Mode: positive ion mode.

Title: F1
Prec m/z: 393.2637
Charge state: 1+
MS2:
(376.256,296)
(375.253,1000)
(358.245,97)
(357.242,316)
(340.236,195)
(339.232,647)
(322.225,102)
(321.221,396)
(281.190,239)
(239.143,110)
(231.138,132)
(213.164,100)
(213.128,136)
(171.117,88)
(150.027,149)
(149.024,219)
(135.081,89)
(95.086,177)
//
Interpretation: Composition C23H37O5+; not identified further. Estimated probability 1.00. Observed at 3.8 min.
Peak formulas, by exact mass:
m/z 375.253 C23H35O4+ (H2O lost)
m/z 357.242 C23H33O3+ (2 H2O lost)
m/z 339.232 C23H31O2+ (3 H2O lost)
m/z 321.221 C23H29O+ (H8O4 lost)
m/z 281.190 C20H25O+
m/z 231.138 C15H19O2+
m/z 213.164 C16H21+
m/z 213.128 C15H17O+
m/z 171.117 C13H15+
m/z 149.024 C8H5O3+
m/z 135.081 C9H11O+
m/z 95.086 C7H11+

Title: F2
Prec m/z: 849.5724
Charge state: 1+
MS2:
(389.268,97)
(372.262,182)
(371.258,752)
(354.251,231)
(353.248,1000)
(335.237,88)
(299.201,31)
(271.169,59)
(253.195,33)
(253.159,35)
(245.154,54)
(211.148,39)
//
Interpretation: Composition C48H81O12+; not identified further. Estimated probability 1.00. Observed at 3.8 min.
Peak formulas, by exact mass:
m/z 389.268 C24H37O4+
m/z 371.258 C24H35O3+
m/z 353.248 C24H33O2+
m/z 335.237 C24H31O+
m/z 271.169 C18H23O2+
m/z 245.154 C16H21O2+
Possible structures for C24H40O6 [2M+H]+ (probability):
CC(CCC(=O)O)C1CCC2C3C(O)C(O)C4CC(O)CCC4(C)C3CC(O)C12C: 0.30
1beta-Hydroxycholic acid, CC(CCC(=O)O)C1CCC2C3C(O)CC4CC(O)CC(O)C4(C)C3CC(O)C12C: 0.07
2b-Hydroxycholate, CC(CCC(=O)O)C1CCC2C3C(O)CC4CC(O)C(O)CC4(C)C3CC(O)C12C: 0.06
CC(CCC(=O)O)C1CCC2C3C(O)CC4(O)CC(O)CCC4(C)C3CC(O)C12C: 0.04
other: 0.53

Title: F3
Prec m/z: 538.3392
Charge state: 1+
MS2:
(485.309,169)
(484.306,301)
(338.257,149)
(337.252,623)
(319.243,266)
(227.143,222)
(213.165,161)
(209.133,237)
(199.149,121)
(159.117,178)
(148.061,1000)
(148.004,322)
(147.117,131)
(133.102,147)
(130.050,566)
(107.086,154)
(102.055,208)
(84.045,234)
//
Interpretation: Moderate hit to Glu-CA, CC(CCC(=O)NC(CCC(=O)O)C(=O)O)C1CCC2C3C(O)CC4CC(O)CCC4(C)C3CC(O)C12C; C29H47NO8 as [M+H]+. The formula is firmer than the structure. Alternative with the same formula: Glu-aMCA (CC(CCC(=O)NC(CCC(=O)O)C(=O)O)C1CCC2C3C(O)C(O)C4CC(O)CCC4(C)C3CCC12C). Observed at 3.8 min.
Peak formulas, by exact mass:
m/z 484.306 C29H42NO5+ (3 H2O lost)
m/z 227.143 C16H19O+
m/z 213.165 C16H21+
m/z 209.133 C16H17+
m/z 199.149 C15H19+
m/z 159.117 C12H15+
m/z 148.061 C5H10NO4+
m/z 147.117 C11H15+
m/z 133.102 C10H13+
m/z 130.050 C5H8NO3+
m/z 107.086 C8H11+
m/z 102.055 C4H8NO2+
m/z 84.045 C4H6NO+

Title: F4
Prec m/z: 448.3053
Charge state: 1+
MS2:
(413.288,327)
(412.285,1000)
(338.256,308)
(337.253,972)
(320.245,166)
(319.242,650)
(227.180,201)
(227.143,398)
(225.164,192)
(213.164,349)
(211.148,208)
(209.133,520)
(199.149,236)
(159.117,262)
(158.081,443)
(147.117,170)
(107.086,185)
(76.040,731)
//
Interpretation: Composition C26H42NO5+; not identified further. Estimated probability 1.00. Observed at 3.9 min.
Peak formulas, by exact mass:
m/z 412.285 C26H38NO3+ (2 H2O lost)
m/z 337.253 C24H33O+
m/z 319.242 C24H31+
m/z 227.180 C17H23+
m/z 227.143 C16H19O+
m/z 225.164 C17H21+
m/z 213.164 C16H21+
m/z 211.148 C16H19+
m/z 209.133 C16H17+
m/z 199.149 C15H19+
m/z 159.117 C12H15+
m/z 158.081 C7H12NO3+
m/z 147.117 C11H15+
m/z 107.086 C8H11+
m/z 76.040 C2H6NO2+

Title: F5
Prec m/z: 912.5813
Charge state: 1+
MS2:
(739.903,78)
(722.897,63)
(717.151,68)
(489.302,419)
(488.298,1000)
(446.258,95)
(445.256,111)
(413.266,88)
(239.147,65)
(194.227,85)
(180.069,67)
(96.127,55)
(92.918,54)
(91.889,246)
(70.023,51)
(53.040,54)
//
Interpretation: Unknown. Observed at 3.9 min.

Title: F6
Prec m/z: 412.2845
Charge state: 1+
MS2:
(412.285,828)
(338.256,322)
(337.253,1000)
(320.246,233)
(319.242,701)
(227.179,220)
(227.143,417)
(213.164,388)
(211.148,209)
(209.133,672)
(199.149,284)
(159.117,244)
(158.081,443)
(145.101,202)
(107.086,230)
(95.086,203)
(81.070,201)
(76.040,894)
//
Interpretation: Likely formula C26H41NO5 ([M+H-2H2O]+, ion C26H38NO3+). Estimated probability 0.90. Observed at 3.9 min.
Peak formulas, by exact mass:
m/z 412.285 C26H38NO3+ precursor
m/z 337.253 C24H33O+ (C2H5NO2 lost)
m/z 319.242 C24H31+ (C2H7NO3 lost)
m/z 227.179 C17H23+
m/z 227.143 C16H19O+
m/z 213.164 C16H21+
m/z 211.148 C16H19+
m/z 209.133 C16H17+
m/z 199.149 C15H19+
m/z 159.117 C12H15+
m/z 158.081 C7H12NO3+
m/z 145.101 C11H13+
m/z 107.086 C8H11+
m/z 95.086 C7H11+
m/z 81.070 C6H9+
m/z 76.040 C2H6NO2+

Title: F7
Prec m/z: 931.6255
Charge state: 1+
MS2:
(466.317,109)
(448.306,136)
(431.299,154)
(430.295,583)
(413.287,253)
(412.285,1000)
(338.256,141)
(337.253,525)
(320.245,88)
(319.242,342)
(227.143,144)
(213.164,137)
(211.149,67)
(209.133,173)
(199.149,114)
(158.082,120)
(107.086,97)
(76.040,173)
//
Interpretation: Composition C52H87N2O12+; not identified further. Estimated probability 1.00. Observed at 3.9 min.
Peak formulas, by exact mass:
m/z 466.317 C26H44NO6+
m/z 448.306 C26H42NO5+
m/z 430.295 C26H40NO4+
m/z 412.285 C26H38NO3+
m/z 337.253 C24H33O+
m/z 319.242 C24H31+
m/z 227.143 C16H19O+
m/z 213.164 C16H21+
m/z 211.149 C16H19+
m/z 209.133 C16H17+
m/z 199.149 C15H19+
m/z 158.082 C7H12NO3+
m/z 107.086 C8H11+
m/z 76.040 C2H6NO2+
Possible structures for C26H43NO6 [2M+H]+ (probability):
glycocholic acid, CC(CCC(=O)NCC(=O)O)C1CCC2C3C(O)CC4CC(O)CCC4(C)C3CC(O)C12C: 0.30
CC(CCC(=O)NCC(=O)O)C1CCC2C3(O)CCC4CC(O)CCC4(C)C3CC(O)C12C: 0.08
glycohyocholic acid, CC(CCC(=O)NCC(=O)O)C1CCC2C3C(O)C(O)C4CC(O)CCC4(C)C3CCC12C: 0.05
other: 0.57

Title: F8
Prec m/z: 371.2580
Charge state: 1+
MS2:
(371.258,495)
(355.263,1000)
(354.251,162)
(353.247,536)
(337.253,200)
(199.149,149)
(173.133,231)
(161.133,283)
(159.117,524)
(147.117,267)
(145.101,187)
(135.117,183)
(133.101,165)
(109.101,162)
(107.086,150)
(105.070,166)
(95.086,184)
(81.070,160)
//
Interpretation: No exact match. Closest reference: Muricholic acid, CC(CCC(=O)O)C1CCC2C3C(O)C(O)C4CC(O)CCC4(C)C3CCC12C ([M+H-2H2O]+ 373.2737), shifted by -2.0157 (-H2). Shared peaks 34, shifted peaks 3. Ion formula C24H35O3+. The link is tentative. Observed at 4.0 min.
Peak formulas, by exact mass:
m/z 371.258 C24H35O3+ precursor
m/z 353.247 C24H33O2+ (H2O lost)
m/z 199.149 C15H19+
m/z 173.133 C13H17+
m/z 161.133 C12H17+
m/z 159.117 C12H15+
m/z 147.117 C11H15+
m/z 145.101 C11H13+
m/z 135.117 C10H15+
m/z 133.101 C10H13+
m/z 109.101 C8H13+
m/z 107.086 C8H11+
m/z 105.070 C8H9+
m/z 95.086 C7H11+
m/z 81.070 C6H9+

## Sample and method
Organism or sample type: Mus musculus
Mass spectrometer: Q Exactive
Material: feces
Data set: Mono-Colonized GF Reporter Mice
Repository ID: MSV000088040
